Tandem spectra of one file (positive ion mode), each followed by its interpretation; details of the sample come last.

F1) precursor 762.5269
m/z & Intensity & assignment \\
95.0852 & 8 & C7H11+ \\
109.1009 & 4 & C8H13+ \\
121.1007 & 4 & C9H13+ \\
184.0725 & 100 &  \\
185.0762 & 5 &  \\
577.5164 & 66 & C37H69O4+ \\
621.4838 & 11 & C34H70O7P+ \\
Call: PS 34:1, C40H76NO10P, [M+H]+; phosphatidylserine by its class-specific fragments. Observed at 3132 s.

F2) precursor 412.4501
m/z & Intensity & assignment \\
156.1743 & 7 & C10H22N+ \\
184.2055 & 4 & C12H26N+ \\
212.2366 & 27 & C14H30N+ \\
216.2315 & 3 & C13H30NO+ \\
240.2680 & 27 & C16H34N+ \\
244.2630 & 3 & C15H34NO+ \\
268.2994 & 4 & C18H38N+ \\
296.3305 & 7 & C20H42N+ \\
300.3255 & 1 & C19H42NO+ \\
394.4401 & 10 & C27H56N+ \\
412.4503 & 100 & precursor \\
Call: Likely formula C27H57NO ([M+H]+, ion C27H58NO+). Observed at 3254 s.

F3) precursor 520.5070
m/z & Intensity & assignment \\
252.2677 & 13 & C17H34N+ \\
264.2678 & 100 & C18H34N+ \\
282.2784 & 20 & C18H36NO+ \\
Call: ceramide; Cer 18:1;O2/16:0; C34H67NO3; [M+H-H2O]+. Double-bond positions are not determined. Observed at 3240 s.

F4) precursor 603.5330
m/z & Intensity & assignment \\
93.0697 & 9 & C7H9+ \\
95.0853 & 52 & C7H11+ \\
97.1010 & 21 & C7H13+ \\
105.0694 & 2 & C8H9+ \\
107.0852 & 7 & C8H11+ \\
109.1009 & 34 & C8H13+ \\
111.1165 & 11 & C8H15+ \\
119.0852 & 4 & C9H11+ \\
121.1007 & 17 & C9H13+ \\
123.1164 & 23 & C9H15+ \\
133.1006 & 6 & C10H13+ \\
135.1163 & 15 & C10H15+ \\
137.1319 & 11 & C10H17+ \\
147.1161 & 5 & C11H15+ \\
149.1319 & 9 & C11H17+ \\
151.1476 & 5 & C11H19+ \\
153.1269 & 3 & C10H17O+ \\
161.1320 & 5 & C12H17+ \\
163.1476 & 6 & C12H19+ \\
165.1628 & 3 & C12H21+ \\
175.1473 & 5 & C13H19+ \\
177.1632 & 2 & C13H21+ \\
245.2252 & 4 & C18H29+ \\
247.2408 & 5 & C18H31+ \\
263.2357 & 13 & C18H31O+ \\
265.2515 & 10 & C18H33O+ \\
267.2672 & 7 & C18H35O+ \\
603.5318 & 100 & precursor \\
Call: Likely formula C39H72O5 ([M+H-H2O]+, ion C39H71O4+). Likely class: Glycerolipids. Observed at 3132 s.

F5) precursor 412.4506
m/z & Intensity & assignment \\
156.1743 & 12 & C10H22N+ \\
158.1537 & 1 & C9H20NO+ \\
159.1567 & 1 &  \\
160.1692 & 1 & C9H22NO+ \\
184.2055 & 3 & C12H26N+ \\
212.2365 & 12 & C14H30N+ \\
216.2314 & 1 & C13H30NO+ \\
240.2679 & 13 & C16H34N+ \\
244.2630 & 1 & C15H34NO+ \\
268.2993 & 2 & C18H38N+ \\
296.3304 & 11 & C20H42N+ \\
300.3255 & 1 & C19H42NO+ \\
341.3960 & 1 &  \\
356.3878 & 1 & C23H50NO+ \\
394.4398 & 8 & C27H56N+ \\
412.4499 & 100 & precursor \\
Call: Likely formula C27H57NO ([M+H]+, ion C27H58NO+). Observed at 3314 s.

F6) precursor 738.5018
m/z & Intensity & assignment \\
95.0853 & 6 & C7H11+ \\
184.0725 & 100 & C5H15NO4P+ \\
313.2726 & 27 & C19H37O3+ \\
597.4855 & 28 & C39H65O4+ \\
Call: The ion is C41H73NO8P+. Likely class: Glycerophospholipids. Observed at 3182 s.

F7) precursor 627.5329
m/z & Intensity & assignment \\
91.0540 & 20 & C7H7+ \\
93.0697 & 16 & C7H9+ \\
95.0853 & 40 & C7H11+ \\
97.0646 & 5 & C6H9O+ \\
97.1010 & 13 & C7H13+ \\
105.0696 & 21 & C8H9+ \\
107.0852 & 8 & C8H11+ \\
109.1009 & 22 & C8H13+ \\
111.1165 & 8 & C8H15+ \\
117.0694 & 10 & C9H9+ \\
119.0852 & 28 & C9H11+ \\
121.1008 & 11 & C9H13+ \\
123.1164 & 13 & C9H15+ \\
131.0851 & 9 & C10H11+ \\
133.1007 & 20 & C10H13+ \\
135.1162 & 6 & C10H15+ \\
137.1319 & 6 & C10H17+ \\
145.1007 & 7 & C11H13+ \\
147.1162 & 10 & C11H15+ \\
157.1009 & 5 & C12H13+ \\
171.1162 & 7 & C13H15+ \\
175.1475 & 5 & C13H19+ \\
203.1784 & 22 & C15H23+ \\
267.2670 & 6 & C18H35O+ \\
269.2251 & 6 & C20H29+ \\
341.3038 & 100 & C21H41O3+ \\
395.3134 & 12 & C24H43O4+ \\
627.5311 & 45 & precursor \\
Call: Likely formula C41H72O5 ([M+H-H2O]+, ion C41H71O4+). Observed at 3159 s.

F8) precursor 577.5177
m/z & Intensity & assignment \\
93.0697 & 4 & C7H9+ \\
95.0854 & 41 & C7H11+ \\
97.1010 & 21 & C7H13+ \\
99.0802 & 2 & C6H11O+ \\
107.0853 & 4 & C8H11+ \\
109.1010 & 29 & C8H13+ \\
111.0802 & 2 & C7H11O+ \\
111.1166 & 11 & C8H15+ \\
121.1008 & 19 & C9H13+ \\
123.1165 & 17 & C9H15+ \\
125.0957 & 3 & C8H13O+ \\
125.1324 & 2 & C9H17+ \\
135.1164 & 19 & C10H15+ \\
137.1320 & 9 & C10H17+ \\
139.1113 & 3 & C9H15O+ \\
149.1320 & 8 & C11H17+ \\
151.1476 & 4 & C11H19+ \\
153.1271 & 2 & C10H17O+ \\
163.1478 & 4 & C12H19+ \\
165.1632 & 3 & C12H21+ \\
219.2100 & 6 & C16H27+ \\
237.2205 & 8 & C16H29O+ \\
239.2361 & 7 & C16H31O+ \\
247.2415 & 4 & C18H31+ \\
265.2518 & 10 & C18H33O+ \\
267.2675 & 4 & C18H35O+ \\
577.5170 & 100 & precursor \\
Call: The ion is C37H69O4+. Observed at 3081 s.

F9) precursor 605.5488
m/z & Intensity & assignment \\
93.0698 & 4 & C7H9+ \\
95.0854 & 38 & C7H11+ \\
97.1010 & 21 & C7H13+ \\
107.0853 & 5 & C8H11+ \\
109.1010 & 28 & C8H13+ \\
111.1166 & 13 & C8H15+ \\
121.1008 & 15 & C9H13+ \\
123.1165 & 14 & C9H15+ \\
125.1320 & 3 & C9H17+ \\
135.1164 & 15 & C10H15+ \\
137.1320 & 7 & C10H17+ \\
149.1319 & 8 & C11H17+ \\
151.1477 & 5 & C11H19+ \\
153.1269 & 2 & C10H17O+ \\
163.1475 & 3 & C12H19+ \\
165.1631 & 4 & C12H21+ \\
247.2410 & 8 & C18H31+ \\
249.2564 & 3 & C18H33+ \\
265.2518 & 19 & C18H33O+ \\
267.2674 & 8 & C18H35O+ \\
493.2481 & 3 &  \\
549.3089 & 4 &  \\
605.5479 & 100 & precursor \\
Call: Likely formula C39H74O5 ([M+H-H2O]+, ion C39H73O4+). Observed at 3302 s.

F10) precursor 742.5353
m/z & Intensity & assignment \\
95.0853 & 14 & C7H11+ \\
97.1010 & 6 & C7H13+ \\
109.1009 & 11 & C8H13+ \\
121.1008 & 8 & C9H13+ \\
123.1165 & 7 & C9H15+ \\
135.1163 & 7 & C10H15+ \\
146.9812 & 6 &  \\
149.1319 & 4 & C11H17+ \\
184.0726 & 68 & C5H15NO4P+ \\
263.2359 & 7 & C18H31O+ \\
265.2517 & 11 & C18H33O+ \\
306.2781 & 5 & C20H36NO+ \\
339.2884 & 4 & C21H39O3+ \\
601.5163 & 100 & C39H69O4+ \\
Call: The ion is C41H77NO8P+. Observed at 3333 s.

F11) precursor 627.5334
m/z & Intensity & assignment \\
91.0541 & 20 & C7H7+ \\
93.0697 & 16 & C7H9+ \\
95.0854 & 36 & C7H11+ \\
97.1010 & 13 & C7H13+ \\
105.0696 & 18 & C8H9+ \\
107.0853 & 11 & C8H11+ \\
109.1010 & 24 & C8H13+ \\
111.1166 & 7 & C8H15+ \\
117.0696 & 8 & C9H9+ \\
119.0853 & 25 & C9H11+ \\
121.1008 & 12 & C9H13+ \\
123.1165 & 13 & C9H15+ \\
131.0852 & 9 & C10H11+ \\
133.1008 & 19 & C10H13+ \\
135.1163 & 7 & C10H15+ \\
137.1320 & 5 & C10H17+ \\
145.1007 & 6 & C11H13+ \\
147.1163 & 9 & C11H15+ \\
157.1007 & 5 & C12H13+ \\
161.1321 & 6 & C12H17+ \\
171.1162 & 5 & C13H15+ \\
175.1473 & 5 & C13H19+ \\
203.1786 & 20 & C15H23+ \\
267.2675 & 7 & C18H35O+ \\
269.2257 & 8 & C20H29+ \\
341.3039 & 100 & C21H41O3+ \\
395.3142 & 9 & C24H43O4+ \\
627.5328 & 45 & precursor \\
Call: Likely formula C41H72O5 ([M+H-H2O]+, ion C41H71O4+). Observed at 3099 s.

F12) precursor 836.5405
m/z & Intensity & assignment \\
91.0540 & 9 & C7H7+ \\
93.0696 & 8 & C7H9+ \\
95.0853 & 16 & C7H11+ \\
97.1007 & 5 & C7H13+ \\
105.0697 & 7 & C8H9+ \\
107.0855 & 4 & C8H11+ \\
109.1008 & 11 & C8H13+ \\
117.0696 & 6 & C9H9+ \\
119.0853 & 10 & C9H11+ \\
121.1010 & 5 & C9H13+ \\
123.1168 & 4 & C9H15+ \\
129.0702 & 4 & C10H9+ \\
131.0854 & 9 & C10H11+ \\
145.1005 & 7 & C11H13+ \\
147.1167 & 4 & C11H15+ \\
159.1161 & 5 & C12H15+ \\
184.0726 & 91 &  \\
293.2253 & 4 &  \\
341.3033 & 25 & C21H41O3+ \\
354.2974 & 8 & C21H40NO3+ \\
385.2715 & 6 &  \\
651.5319 & 100 &  \\
738.5554 & 4 &  \\
Call: Fragments are those of a phosphatidylserine. Mass fits PS 40:6, C46H78NO10P, as [M+H]+. Observed at 3108 s.

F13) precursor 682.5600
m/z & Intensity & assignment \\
252.2679 & 12 & C17H34N+ \\
264.2679 & 100 & C18H34N+ \\
282.2784 & 12 & C18H36NO+ \\
504.5126 & 4 & C34H66NO+ \\
Call: Likely formula C40H77NO8 ([M+H-H2O]+, ion C40H76NO7+). Observed at 3225 s.

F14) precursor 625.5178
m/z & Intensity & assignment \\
91.0540 & 77 & C7H7+ \\
93.0696 & 60 & C7H9+ \\
95.0853 & 100 & C7H11+ \\
97.0645 & 9 & C6H9O+ \\
97.1009 & 28 & C7H13+ \\
105.0695 & 59 & C8H9+ \\
107.0852 & 36 & C8H11+ \\
109.1008 & 55 & C8H13+ \\
111.1165 & 10 & C8H15+ \\
117.0695 & 36 & C9H9+ \\
119.0851 & 63 & C9H11+ \\
121.1007 & 45 & C9H13+ \\
123.1164 & 20 & C9H15+ \\
129.0694 & 13 & C10H9+ \\
131.0850 & 50 & C10H11+ \\
133.1006 & 35 & C10H13+ \\
135.1163 & 27 & C10H15+ \\
143.0850 & 13 & C11H11+ \\
145.1005 & 24 & C11H13+ \\
147.1161 & 19 & C11H15+ \\
149.1320 & 10 & C11H17+ \\
157.1005 & 9 & C12H13+ \\
159.1160 & 15 & C12H15+ \\
161.1319 & 9 & C12H17+ \\
171.1162 & 9 & C13H15+ \\
173.1317 & 7 & C13H17+ \\
203.1784 & 11 & C15H23+ \\
339.2879 & 26 & C21H39O3+ \\
Call: Likely formula C41H70O5 ([M+H-H2O]+, ion C41H69O4+). Observed at 3329 s.

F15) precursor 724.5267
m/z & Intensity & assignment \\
93.0697 & 8 & C7H9+ \\
95.0854 & 11 & C7H11+ \\
97.0646 & 4 & C6H9O+ \\
105.0697 & 9 & C8H9+ \\
107.0853 & 8 & C8H11+ \\
109.1010 & 5 & C8H13+ \\
117.0696 & 6 & C9H9+ \\
119.0853 & 16 & C9H11+ \\
121.1008 & 9 & C9H13+ \\
129.0543 & 13 & C6H9O3+ \\
131.0852 & 7 & C10H11+ \\
133.1008 & 11 & C10H13+ \\
135.1164 & 5 & C10H15+ \\
145.1007 & 5 & C11H13+ \\
147.1163 & 6 & C11H15+ \\
157.1008 & 6 & C12H13+ \\
171.1162 & 6 & C13H15+ \\
185.1317 & 4 & C14H17+ \\
203.1786 & 20 & C15H23+ \\
266.2834 & 20 & C18H36N+ \\
269.2256 & 10 & C20H29+ \\
361.2727 & 100 & C23H37O3+ \\
364.2599 & 37 &  \\
Call: The ion is C41H75NO7P+. Observed at 3389 s.

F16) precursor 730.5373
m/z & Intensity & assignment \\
184.0727 & 32 & C5H15NO4P+ \\
266.2833 & 38 & C18H36N+ \\
589.5172 & 100 & C38H69O4+ \\
Call: The ion is C40H77NO8P+. Likely class: Glycerophospholipids. Observed at 3381 s.

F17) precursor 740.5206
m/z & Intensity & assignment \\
91.0541 & 32 & C7H7+ \\
93.0697 & 21 & C7H9+ \\
95.0854 & 49 & C7H11+ \\
97.1010 & 10 & C7H13+ \\
105.0696 & 25 & C8H9+ \\
107.0853 & 12 & C8H11+ \\
109.1009 & 28 & C8H13+ \\
117.0696 & 11 & C9H9+ \\
119.0853 & 35 & C9H11+ \\
121.1008 & 14 & C9H13+ \\
123.1165 & 13 & C9H15+ \\
131.0852 & 13 & C10H11+ \\
133.1008 & 26 & C10H13+ \\
135.1163 & 8 & C10H15+ \\
137.1320 & 7 & C10H17+ \\
145.1006 & 6 & C11H13+ \\
147.1163 & 12 & C11H15+ \\
157.1007 & 6 & C12H13+ \\
161.1320 & 6 & C12H17+ \\
171.1163 & 6 & C13H15+ \\
184.0727 & 73 & C5H15NO4P+ \\
203.1785 & 20 & C15H23+ \\
239.2362 & 11 & C16H31O+ \\
282.2784 & 10 & C18H36NO+ \\
313.2728 & 100 & C19H37O3+ \\
330.2781 & 17 & C22H36NO+ \\
367.2830 & 10 & C22H39O4+ \\
599.5015 & 26 & C39H67O4+ \\
Call: The ion is C41H75NO8P+. Observed at 3300 s.

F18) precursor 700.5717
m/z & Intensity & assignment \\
146.9807 & 6 &  \\
184.0724 & 44 &  \\
252.2679 & 8 & C17H34N+ \\
264.2675 & 100 & C18H34N+ \\
282.2787 & 13 & C18H36NO+ \\
Call: Level 3: HexCer 18:1;O2/16:0 | C40H77NO8 | [M+H]+. Double-bond positions are not determined. Observed at 3221 s.

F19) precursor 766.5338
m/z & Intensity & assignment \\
95.0854 & 5 & C7H11+ \\
184.0728 & 100 & C5H15NO4P+ \\
203.1786 & 4 & C15H23+ \\
264.2679 & 8 & C18H34N+ \\
339.2886 & 23 & C21H39O3+ \\
625.5176 & 35 & C41H69O4+ \\
Call: The ion is C43H77NO8P+. Observed at 3363 s.

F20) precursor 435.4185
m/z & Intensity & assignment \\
95.0854 & 68 & C7H11+ \\
97.1010 & 46 & C7H13+ \\
109.1010 & 92 & C8H13+ \\
111.1166 & 38 & C8H15+ \\
113.0595 & 30 & C6H9O2+ \\
121.1009 & 15 & C9H13+ \\
123.1165 & 94 & C9H15+ \\
125.1321 & 15 & C9H17+ \\
135.1165 & 13 & C10H15+ \\
137.0956 & 18 & C9H13O+ \\
137.1320 & 100 & C10H17+ \\
141.0906 & 26 & C8H13O2+ \\
151.1111 & 15 & C10H15O+ \\
151.1476 & 45 & C11H19+ \\
155.1062 & 15 & C9H15O2+ \\
163.1477 & 15 & C12H19+ \\
165.1268 & 24 & C11H17O+ \\
165.1633 & 33 & C12H21+ \\
179.1425 & 22 & C12H19O+ \\
179.1789 & 27 & C13H23+ \\
183.1373 & 60 & C11H19O2+ \\
189.1631 & 14 & C14H21+ \\
193.1579 & 13 & C13H21O+ \\
207.1736 & 20 & C14H23O+ \\
221.1891 & 16 & C15H25O+ \\
249.2203 & 14 & C17H29O+ \\
417.4081 & 27 & C29H53O+ \\
435.4194 & 30 & precursor \\
Call: The ion is C29H55O2+. Observed at 3211 s.

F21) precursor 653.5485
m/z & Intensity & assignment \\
91.0541 & 87 & C7H7+ \\
93.0697 & 55 & C7H9+ \\
95.0854 & 100 & C7H11+ \\
97.1010 & 27 & C7H13+ \\
99.0803 & 7 & C6H11O+ \\
105.0696 & 58 & C8H9+ \\
107.0853 & 31 & C8H11+ \\
109.1009 & 58 & C8H13+ \\
111.1165 & 12 & C8H15+ \\
117.0696 & 56 & C9H9+ \\
119.0852 & 52 & C9H11+ \\
121.1008 & 23 & C9H13+ \\
123.1165 & 22 & C9H15+ \\
129.0695 & 18 & C10H9+ \\
131.0851 & 73 & C10H11+ \\
133.1007 & 30 & C10H13+ \\
135.1163 & 13 & C10H15+ \\
143.0850 & 18 & C11H11+ \\
145.1007 & 40 & C11H13+ \\
147.1164 & 17 & C11H15+ \\
157.1006 & 12 & C12H13+ \\
159.1163 & 27 & C12H15+ \\
161.1320 & 8 & C12H17+ \\
171.1164 & 7 & C13H15+ \\
173.1320 & 12 & C13H17+ \\
185.1317 & 7 & C14H17+ \\
201.1628 & 10 & C15H21+ \\
653.5511 & 7 & precursor \\
Call: The ion is C43H73O4+. Likely class: Glycerolipids. Observed at 3138 s.

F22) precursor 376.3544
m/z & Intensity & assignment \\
95.0854 & 1 & C7H11+ \\
109.1008 & 1 & C8H13+ \\
123.1164 & 2 & C9H15+ \\
344.3293 & 1 & C24H42N+ \\
358.3454 & 1 & C25H44N+ \\
376.3536 & 100 & precursor \\
Call: Ion formula probably C25H46NO+. Observed at 3200 s.

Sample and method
Organism or sample type: Homo sapiens
Acquired on: LTQ Orbitrap Velos
Time: 0 h
Method: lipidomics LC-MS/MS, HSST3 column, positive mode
Treatment: mock infection (control)
Material: primary lung fibroblasts
Dataset: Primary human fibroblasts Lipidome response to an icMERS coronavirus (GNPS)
